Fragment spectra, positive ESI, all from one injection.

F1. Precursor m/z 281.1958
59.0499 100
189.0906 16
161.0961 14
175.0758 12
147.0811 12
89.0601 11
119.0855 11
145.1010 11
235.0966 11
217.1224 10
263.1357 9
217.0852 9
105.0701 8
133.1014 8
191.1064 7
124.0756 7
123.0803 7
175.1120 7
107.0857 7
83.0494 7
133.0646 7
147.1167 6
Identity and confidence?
C13H29O6+; most likely C13H28O6 as [M+H]+. No structure assigned. Confidence 0.96. It comes off at 206 s.
Annotated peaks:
- 59.0499 C3H7O+
- 83.0494 C5H7O+ loss of C8H22O5
- 89.0601 C4H9O2+ loss of C9H20O4
- 105.0701 C8H9+ loss of C5H20O6
- 107.0857 C8H11+ loss of C5H18O6
- 119.0855 C9H11+ loss of C4H18O6
- 123.0803 C8H11O+ loss of C5H18O5
- 133.0646 C9H9O+ loss of C4H20O5
- 133.1014 C10H13+ loss of C3H16O6
- 145.1010 C11H13+ loss of C2H16O6
- 147.0811 C10H11O+ loss of C3H18O5
- 147.1167 C11H15+ loss of C2H14O6

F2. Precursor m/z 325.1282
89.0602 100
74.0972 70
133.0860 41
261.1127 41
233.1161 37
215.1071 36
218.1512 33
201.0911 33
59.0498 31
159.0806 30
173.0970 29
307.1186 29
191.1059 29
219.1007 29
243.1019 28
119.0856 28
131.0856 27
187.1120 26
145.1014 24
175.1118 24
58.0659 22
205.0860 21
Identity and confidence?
C16H21O7+; most likely C16H20O7 as [M+H]+. No structure assigned. Confidence 0.96. It comes off at 228 s.
Annotated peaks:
- 59.0498 C3H7O+
- 89.0602 C4H9O2+
- 119.0856 C9H11+
- 131.0856 C10H11+ loss of C6H10O7
- 133.0860 C6H13O3+ loss of C10H8O4
- 145.1014 C11H13+ loss of C5H8O7
- 159.0806 C11H11O+ loss of C5H10O6
- 173.0970 C12H13O+ loss of C4H8O6
- 175.1118 C12H15O+ loss of C4H6O6
- 187.1120 C13H15O+ loss of C3H6O6
- 201.0911 C13H13O2+ loss of C3H8O5
- 205.0860 C12H13O3+ loss of C4H8O4
- 215.1071 C14H15O2+ loss of C2H6O5
- 243.1019 C15H15O3+ loss of CH6O4
- 261.1127 C15H17O4+ loss of CH2O2 + H2O
- 307.1186 C16H19O6+ loss of H2O

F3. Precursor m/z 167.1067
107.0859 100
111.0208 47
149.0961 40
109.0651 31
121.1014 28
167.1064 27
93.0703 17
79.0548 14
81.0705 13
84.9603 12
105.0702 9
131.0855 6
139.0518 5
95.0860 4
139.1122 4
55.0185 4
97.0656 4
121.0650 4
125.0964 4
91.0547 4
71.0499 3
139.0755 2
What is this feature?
Composition C10H15O2+; not identified further. Confidence 1.00. It comes off at 226 s.
Annotated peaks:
- 79.0548 C6H7+ loss of C4H8O2
- 81.0705 C6H9+ loss of C4H6O2
- 93.0703 C7H9+ loss of C3H6O2
- 95.0860 C7H11+ loss of C3H4O2
- 105.0702 C8H9+ loss of C2H6O2
- 107.0859 C8H11+ loss of C2H4O2
- 109.0651 C7H9O+ loss of C3H6O
- 121.1014 C9H13+ loss of CH2O2
- 131.0855 C10H11+ loss of 2 H2O
- 139.1122 C9H15O+ loss of CO
- 149.0961 C10H13O+ loss of H2O
- 167.1064 precursor

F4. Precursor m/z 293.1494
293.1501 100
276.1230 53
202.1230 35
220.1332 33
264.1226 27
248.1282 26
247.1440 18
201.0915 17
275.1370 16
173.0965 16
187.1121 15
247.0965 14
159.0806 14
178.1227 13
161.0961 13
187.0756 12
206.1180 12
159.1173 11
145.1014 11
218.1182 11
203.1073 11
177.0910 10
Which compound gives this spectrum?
Best ion formula, uncertain: C15H21N2O4+. Confidence 0.84. It comes off at 214 s.
Annotated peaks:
- 145.1014 C11H13+ loss of C4H8N2O4
- 159.0806 C11H11O+ loss of C4H10N2O3
- 159.1173 C12H15+ loss of C3H6N2O4
- 161.0961 C11H13O+ loss of C4H8N2O3
- 173.0965 C12H13O+ loss of C3H8N2O3
- 177.0910 C11H13O2+ loss of C4H8N2O2
- 178.1227 C11H16NO+ loss of C4H5NO3
- 187.0756 C12H11O2+ loss of C3H10N2O2
- 187.1121 C13H15O+ loss of C2H6N2O3
- 201.0915 C13H13O2+ loss of C2H8N2O2
- 202.1230 C13H16NO+ loss of C2H5NO3
- 203.1073 C13H15O2+ loss of C2H6N2O2
- 206.1180 C12H16NO2+ loss of C3H5NO2
- 218.1182 C13H16NO2+ loss of C2H5NO2
- 220.1332 C13H18NO2+ loss of C2H3NO2
- 247.0965 C14H15O4+ loss of CH6N2
- 247.1440 C14H19N2O2+ loss of CH2O2
- 248.1282 C14H18NO3+ loss of CH3NO
- 276.1230 C15H18NO4+ loss of NH3
- 293.1501 precursor

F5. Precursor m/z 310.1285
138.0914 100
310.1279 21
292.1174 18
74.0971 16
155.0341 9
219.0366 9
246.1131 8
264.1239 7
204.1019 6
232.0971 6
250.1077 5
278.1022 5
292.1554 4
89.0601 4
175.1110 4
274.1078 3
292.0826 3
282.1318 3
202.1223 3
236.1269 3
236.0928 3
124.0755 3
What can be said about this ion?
Composition C15H20NO6+; not identified further. Confidence 0.99. It comes off at 206 s.
Annotated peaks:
- 74.0971 C4H12N+
- 89.0601 C4H9O2+
- 138.0914 C8H12NO+ loss of C7H8O5
- 155.0341 C7H7O4+ loss of C8H13NO2
- 204.1019 C12H14NO2+ loss of C3H6O4
- 232.0971 C13H14NO3+ loss of C2H6O3
- 246.1131 C14H16NO3+ loss of CH2O2 + H2O
- 250.1077 C13H16NO4+ loss of C2H4O2
- 264.1239 C14H18NO4+ loss of CH2O2
- 278.1022 C14H16NO5+ loss of CH4O
- 310.1279 precursor

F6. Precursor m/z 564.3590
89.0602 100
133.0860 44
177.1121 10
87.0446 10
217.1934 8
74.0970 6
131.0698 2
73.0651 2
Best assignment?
Composition C24H54NO13+; not identified further. Class: Organooxygen compounds. Confidence 1.00. It comes off at 224 s.
Annotated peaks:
- 87.0446 C4H7O2+
- 89.0602 C4H9O2+
- 133.0860 C6H13O3+
- 177.1121 C8H17O4+

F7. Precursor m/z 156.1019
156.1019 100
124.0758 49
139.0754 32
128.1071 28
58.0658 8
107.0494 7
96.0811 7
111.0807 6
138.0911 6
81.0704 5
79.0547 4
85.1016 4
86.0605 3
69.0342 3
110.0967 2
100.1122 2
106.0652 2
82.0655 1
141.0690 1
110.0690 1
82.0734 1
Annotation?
Composition C8H14NO2+; not identified further. Confidence 1.00. It comes off at 223 s.
Annotated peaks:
- 58.0658 C3H8N+ loss of C5H6O2
- 69.0342 C4H5O+ loss of C4H9NO
- 79.0547 C6H7+ loss of C2H7NO2
- 81.0704 C6H9+ loss of C2H5NO2
- 85.1016 C6H13+ loss of C2HNO2
- 86.0605 C4H8NO+ loss of C4H6O
- 96.0811 C6H10N+ loss of C2H4O2
- 100.1122 C6H14N+ loss of C2O2
- 107.0494 C7H7O+ loss of CH7NO
- 110.0967 C7H12N+ loss of CH2O2
- 111.0807 C7H11O+ loss of CH3NO
- 124.0758 C7H10NO+ loss of CH4O
- 128.1071 C7H14NO+ loss of CO
- 138.0911 C8H12NO+ loss of H2O
- 139.0754 C8H11O2+ loss of NH3
- 156.1019 precursor

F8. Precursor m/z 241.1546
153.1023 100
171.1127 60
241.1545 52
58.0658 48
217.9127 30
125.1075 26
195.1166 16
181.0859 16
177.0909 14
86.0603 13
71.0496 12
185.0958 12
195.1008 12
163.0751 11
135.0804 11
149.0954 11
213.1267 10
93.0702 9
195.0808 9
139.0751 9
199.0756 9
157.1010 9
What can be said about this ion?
Composition C12H21N2O3+; not identified further. Confidence 0.96. It comes off at 224 s.
Annotated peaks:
- 58.0658 C3H8N+ loss of C9H13NO3
- 71.0496 C4H7O+ loss of C8H14N2O2
- 86.0603 C4H8NO+ loss of C8H13NO2
- 93.0702 C7H9+ loss of C5H12N2O3
- 125.1075 C7H13N2+ loss of C5H8O3
- 135.0804 C9H11O+ loss of C3H10N2O2
- 139.0751 C8H11O2+ loss of C4H10N2O
- 153.1023 C8H13N2O+ loss of C4H8O2
- 163.0751 C10H11O2+ loss of C2H10N2O
- 171.1127 C8H15N2O2+ loss of C4H6O
- 177.0909 C11H13O2+ loss of CH8N2O
- 181.0859 C10H13O3+ loss of C2H8N2
- 241.1545 precursor

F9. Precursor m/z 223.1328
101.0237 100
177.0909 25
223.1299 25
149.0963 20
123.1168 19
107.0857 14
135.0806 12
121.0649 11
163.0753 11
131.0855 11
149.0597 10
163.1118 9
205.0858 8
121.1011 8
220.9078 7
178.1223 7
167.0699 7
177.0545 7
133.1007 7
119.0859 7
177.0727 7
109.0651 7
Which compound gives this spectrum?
Composition C13H19O3+; not identified further. Confidence 0.99. It comes off at 218 s.
Annotated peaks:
- 101.0237 C4H5O3+ loss of C9H14
- 107.0857 C8H11+ loss of C5H8O3
- 109.0651 C7H9O+ loss of C6H10O2
- 119.0859 C9H11+ loss of C4H8O3
- 121.0649 C8H9O+ loss of C5H10O2
- 121.1011 C9H13+ loss of C4H6O3
- 123.1168 C9H15+ loss of C4H4O3
- 131.0855 C10H11+ loss of C3H8O3
- 133.1007 C10H13+ loss of C3H6O3
- 135.0806 C9H11O+ loss of C4H8O2
- 149.0597 C9H9O2+ loss of C4H10O
- 149.0963 C10H13O+ loss of C3H6O2
- 163.0753 C10H11O2+ loss of C3H8O
- 163.1118 C11H15O+ loss of C2H4O2
- 167.0699 C9H11O3+ loss of C4H8
- 177.0909 C11H13O2+ loss of C2H6O

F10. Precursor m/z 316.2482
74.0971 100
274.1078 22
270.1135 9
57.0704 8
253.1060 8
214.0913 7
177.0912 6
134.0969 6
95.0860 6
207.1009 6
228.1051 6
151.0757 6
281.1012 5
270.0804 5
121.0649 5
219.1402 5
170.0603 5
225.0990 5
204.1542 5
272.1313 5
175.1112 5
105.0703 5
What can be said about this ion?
Composition C17H34NO4+; not identified further. Confidence 0.91. It comes off at 211 s.
Annotated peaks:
- 57.0704 C4H9+
- 74.0971 C4H12N+
- 95.0860 C7H11+
- 105.0703 C8H9+
- 121.0649 C8H9O+ loss of C9H25NO3
- 134.0969 C9H12N+ loss of C8H22O4
- 151.0757 C9H11O2+ loss of C8H23NO2

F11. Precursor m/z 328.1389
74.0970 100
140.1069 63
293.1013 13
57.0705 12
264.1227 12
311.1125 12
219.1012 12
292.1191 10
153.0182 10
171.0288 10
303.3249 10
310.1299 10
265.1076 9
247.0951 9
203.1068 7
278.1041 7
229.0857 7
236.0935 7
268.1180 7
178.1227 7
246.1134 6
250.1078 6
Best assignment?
Composition C15H22NO7+; not identified further. Confidence 0.98. It comes off at 213 s.
Annotated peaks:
- 57.0705 C4H9+
- 74.0970 C4H12N+
- 140.1069 C8H14NO+ loss of C7H8O6
- 153.0182 C7H5O4+ loss of C8H17NO3
- 171.0288 C7H7O5+ loss of C8H15NO2
- 178.1227 C11H16NO+ loss of C4H6O6
- 203.1068 C13H15O2+ loss of C2H7NO5
- 219.1012 C13H15O3+ loss of C2H7NO4
- 229.0857 C14H13O3+ loss of CH9NO4
- 246.1134 C14H16NO3+ loss of CH6O4
- 250.1078 C13H16NO4+ loss of C2H6O3
- 265.1076 C14H17O5+ loss of CH5NO2
- 268.1180 C13H18NO5+ loss of C2H4O2
- 292.1191 C15H18NO5+ loss of 2 H2O
- 310.1299 C15H20NO6+ loss of H2O
- 311.1125 C15H19O7+ loss of NH3

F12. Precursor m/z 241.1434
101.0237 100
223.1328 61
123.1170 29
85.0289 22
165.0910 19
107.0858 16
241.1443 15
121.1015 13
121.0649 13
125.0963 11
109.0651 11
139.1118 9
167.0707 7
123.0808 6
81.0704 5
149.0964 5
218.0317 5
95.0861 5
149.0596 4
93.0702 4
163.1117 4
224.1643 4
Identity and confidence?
C13H21O4+; most likely C13H20O4 as [M+H]+. No structure assigned. Confidence 0.94. It comes off at 216 s.
Annotated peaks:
- 81.0704 C6H9+ loss of C7H12O4
- 85.0289 C4H5O2+ loss of C9H16O2
- 93.0702 C7H9+ loss of C6H12O4
- 95.0861 C7H11+ loss of C6H10O4
- 101.0237 C4H5O3+ loss of C9H16O
- 107.0858 C8H11+ loss of C5H10O4
- 109.0651 C7H9O+ loss of C6H12O3
- 121.0649 C8H9O+ loss of C5H12O3
- 121.1015 C9H13+ loss of C4H8O4
- 123.0808 C8H11O+ loss of C5H10O3
- 123.1170 C9H15+ loss of C4H6O4
- 125.0963 C8H13O+ loss of C5H8O3
- 139.1118 C9H15O+ loss of C4H6O3
- 149.0964 C10H13O+ loss of C3H8O3
- 165.0910 C10H13O2+ loss of C3H8O2
- 167.0707 C9H11O3+ loss of C4H10O
- 223.1328 C13H19O3+ loss of H2O
- 241.1443 precursor

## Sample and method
Source given for the study: environmental samples
Instrument: Q Exactive
Method: LC-MS/MS positive mode, Q Exactive
Material: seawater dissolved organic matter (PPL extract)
Setting: CTD cast seawater
Study: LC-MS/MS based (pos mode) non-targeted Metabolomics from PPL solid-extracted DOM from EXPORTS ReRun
